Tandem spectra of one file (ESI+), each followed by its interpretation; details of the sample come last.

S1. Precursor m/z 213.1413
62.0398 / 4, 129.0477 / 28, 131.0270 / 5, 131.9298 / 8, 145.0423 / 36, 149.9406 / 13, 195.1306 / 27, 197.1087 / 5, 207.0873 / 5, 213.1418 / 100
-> Unknown. Elutes at 10.1 min.

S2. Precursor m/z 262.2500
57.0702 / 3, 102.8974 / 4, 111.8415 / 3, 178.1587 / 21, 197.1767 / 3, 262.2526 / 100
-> No annotation. Elutes at 10.3 min.

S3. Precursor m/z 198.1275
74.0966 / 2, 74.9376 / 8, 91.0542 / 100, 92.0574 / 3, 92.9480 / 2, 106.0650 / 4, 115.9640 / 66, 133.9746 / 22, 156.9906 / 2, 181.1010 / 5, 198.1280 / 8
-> Ion formula C14H16N+; adduct and structure open. (p = 0.97). Elutes at 10.0 min.
Peak formulas, by exact mass: 198.1280 C14H16N+ (precursor); 181.1010 C14H13+; 91.0542 C7H7+

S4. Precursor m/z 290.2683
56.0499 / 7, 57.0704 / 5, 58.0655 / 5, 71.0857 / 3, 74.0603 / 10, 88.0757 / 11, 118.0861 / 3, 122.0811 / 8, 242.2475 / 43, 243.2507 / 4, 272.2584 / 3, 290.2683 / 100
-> Ion formula C16H36NO3+; adduct and structure open. (p = 0.99). Elutes at 10.3 min.
Peak formulas, by exact mass: 290.2683 C16H36NO3+ (precursor); 272.2584 C16H34NO2+; 242.2475 C15H32NO+; 122.0811 C4H12NO3+; 118.0861 C5H12NO2+; 88.0757 C4H10NO+; 74.0603 C3H8NO+; 71.0857 C5H11+; 58.0655 C3H8N+; 57.0704 C4H9+; 56.0499 C3H6N+

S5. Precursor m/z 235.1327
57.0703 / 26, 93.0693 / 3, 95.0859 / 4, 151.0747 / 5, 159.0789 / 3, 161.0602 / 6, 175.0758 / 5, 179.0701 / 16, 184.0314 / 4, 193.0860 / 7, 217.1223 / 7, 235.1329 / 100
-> Ion formula C14H19O3+; adduct and structure open. (p = 1.00). Elutes at 10.4 min.
Peak formulas, by exact mass: 235.1329 C14H19O3+ (precursor); 217.1223 C14H17O2+; 193.0860 C11H13O3+; 179.0701 C10H11O3+; 175.0758 C11H11O2+; 161.0602 C10H9O2+; 151.0747 C9H11O2+; 95.0859 C7H11+; 93.0693 C7H9+; 57.0703 C4H9+

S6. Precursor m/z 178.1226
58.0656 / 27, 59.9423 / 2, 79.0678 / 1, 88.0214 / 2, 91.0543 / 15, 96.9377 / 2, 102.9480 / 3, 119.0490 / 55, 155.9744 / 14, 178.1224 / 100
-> Ion formula C11H16NO+; adduct and structure open. (p = 1.00). Elutes at 9.8 min.
Peak formulas, by exact mass: 178.1224 C11H16NO+ (precursor); 119.0490 C8H7O+; 91.0543 C7H7+; 58.0656 C3H8N+
Ranked candidates for C11H16NO [M]+: (3-formylphenyl)methyl-trimethylazanium, C[N+](C)(C)Cc1cccc(C=O)c1 18%; (2-formylphenyl)methyl-trimethylazanium, C[N+](C)(C)Cc1ccccc1C=O 18%; trimethyl(phenacyl)azanium, C[N+](C)(C)CC(=O)c1ccccc1 16%; (4-formylphenyl)methyl-trimethylazanium, C[N+](C)(C)Cc1ccc(C=O)cc1 4%; not listed 44%

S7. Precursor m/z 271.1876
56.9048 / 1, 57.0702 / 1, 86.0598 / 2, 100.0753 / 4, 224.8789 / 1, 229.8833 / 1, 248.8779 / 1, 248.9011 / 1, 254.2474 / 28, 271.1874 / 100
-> Unknown. Elutes at 10.3 min.

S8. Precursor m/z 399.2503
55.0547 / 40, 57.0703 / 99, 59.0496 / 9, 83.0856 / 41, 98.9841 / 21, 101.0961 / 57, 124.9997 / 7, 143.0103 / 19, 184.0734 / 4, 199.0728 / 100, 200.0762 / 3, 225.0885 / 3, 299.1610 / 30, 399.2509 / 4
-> [M+H]+ of C18H39O7P: Tri(butoxyethyl)phosphate, CCCCOCCOP(=O)(OCCOCCCC)OCCOCCCC, or an isomer much like it. (p = 0.96). Elutes at 10.6 min.
Peak formulas, by exact mass: 399.2509 C18H40O7P+ (precursor); 299.1610 C12H28O6P+; 199.0728 C6H16O5P+; 143.0103 C2H8O5P+; 124.9997 C2H6O4P+; 101.0961 C6H13O+; 98.9841 H4O4P+; 83.0856 C6H11+; 59.0496 C3H7O+; 57.0703 C4H9+; 55.0547 C4H7+
Ranked candidates for C18H39O7P [M+H]+: Tri(butoxyethyl)phosphate, CCCCOCCOP(=O)(OCCOCCCC)OCCOCCCC 48%; not listed 52%

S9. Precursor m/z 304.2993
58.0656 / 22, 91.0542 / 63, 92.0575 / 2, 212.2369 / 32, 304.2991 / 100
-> [M]+ of C21H38N: Benzododecinium, CCCCCCCCCCCC[N+](C)(C)Cc1ccccc1, or an isomer much like it. Class: Benzene and substituted derivatives. (p = 0.96). Elutes at 10.5 min.
Peak formulas, by exact mass: 304.2991 C21H38N+ (precursor); 212.2369 C14H30N+; 91.0542 C7H7+; 58.0656 C3H8N+
Ranked candidates for C21H38N [M]+: Benzododecinium, CCCCCCCCCCCC[N+](C)(C)Cc1ccccc1 48%; not listed 52%

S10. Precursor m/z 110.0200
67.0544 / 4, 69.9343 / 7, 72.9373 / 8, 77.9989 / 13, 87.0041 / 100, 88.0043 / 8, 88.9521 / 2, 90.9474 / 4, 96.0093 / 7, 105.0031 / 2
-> Unassigned. Elutes at 7.7 min.

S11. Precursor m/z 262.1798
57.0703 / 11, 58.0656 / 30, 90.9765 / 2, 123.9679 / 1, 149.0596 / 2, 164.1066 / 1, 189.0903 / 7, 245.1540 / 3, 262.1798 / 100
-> Ion formula C16H24NO2+; adduct and structure open. (p = 1.00). Elutes at 5.9 min.
Peak formulas, by exact mass: 262.1798 C16H24NO2+ (precursor); 245.1540 C16H21O2+; 189.0903 C12H13O2+; 164.1066 C10H14NO+; 149.0596 C9H9O2+; 58.0656 C3H8N+; 57.0703 C4H9+

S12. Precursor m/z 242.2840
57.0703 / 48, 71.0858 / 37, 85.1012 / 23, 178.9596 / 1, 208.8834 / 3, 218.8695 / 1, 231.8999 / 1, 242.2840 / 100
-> Ion formula C16H36N+; adduct and structure open. (p = 1.00). Elutes at 6.0 min.
Peak formulas, by exact mass: 242.2840 C16H36N+ (precursor); 85.1012 C6H13+; 71.0858 C5H11+; 57.0703 C4H9+

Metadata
Mass spectrometer: Q Exactive
Sample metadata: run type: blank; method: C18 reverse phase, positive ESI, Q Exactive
Title: ABX 3D Mouse Plates 17-21
